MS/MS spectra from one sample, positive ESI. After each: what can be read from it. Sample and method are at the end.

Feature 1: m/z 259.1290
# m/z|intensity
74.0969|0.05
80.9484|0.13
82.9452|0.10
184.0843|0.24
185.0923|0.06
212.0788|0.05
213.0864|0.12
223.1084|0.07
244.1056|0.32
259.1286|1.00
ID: C11H19N2O5+; most likely C11H18N2O5 as [M+H]+. No structure assigned. Eluted at 0.8 min.
Candidates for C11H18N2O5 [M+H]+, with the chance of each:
aplysiapalythine C, CN=C1CC(O)(CO)CC(NCC(=O)O)=C1OC: 0.29
COC1=C(NC=C(O)CO)CC(O)(CO)CC1=N (in silico): 0.06
something else: 0.65
Peak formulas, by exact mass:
m/z 74.0969 C4H12N+
m/z 184.0843 C8H12N2O3+•
m/z 185.0923 C8H13N2O3+ (C3H6O2 lost)
m/z 223.1084 C11H15N2O3+ (2 H2O lost)
m/z 244.1056 C10H16N2O5+•
m/z 259.1286 C11H19N2O5+ (precursor)

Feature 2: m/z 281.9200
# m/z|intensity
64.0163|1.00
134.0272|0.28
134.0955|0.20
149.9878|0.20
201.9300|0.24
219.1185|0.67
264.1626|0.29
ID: Not annotated. Eluted at 0.8 min.

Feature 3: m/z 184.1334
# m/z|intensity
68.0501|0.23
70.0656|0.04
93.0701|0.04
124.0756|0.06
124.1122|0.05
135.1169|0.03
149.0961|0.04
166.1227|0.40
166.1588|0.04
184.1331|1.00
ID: The ion is C10H18NO2+. Eluted at 0.9 min.
Peak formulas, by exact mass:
m/z 68.0501 C4H6N+
m/z 70.0656 C4H8N+
m/z 93.0701 C7H9+ (C3H9NO2 lost)
m/z 124.0756 C7H10NO+ (C3H8O lost)
m/z 124.1122 C8H14N+ (C2H4O2 lost)
m/z 149.0961 C10H13O+ (H2O + NH3 lost)
m/z 166.1227 C10H16NO+ (H2O lost)
m/z 184.1331 C10H18NO2+ (precursor)

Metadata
Source given for the study: environmental samples
Instrument: Q Exactive HF
Preparation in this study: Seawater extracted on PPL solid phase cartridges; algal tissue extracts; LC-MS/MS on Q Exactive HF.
Sample metadata: material: seawater dissolved organic matter; water position: Mid_water; setting: kelp forest site 2; extract: PPL solid phase extraction
Project: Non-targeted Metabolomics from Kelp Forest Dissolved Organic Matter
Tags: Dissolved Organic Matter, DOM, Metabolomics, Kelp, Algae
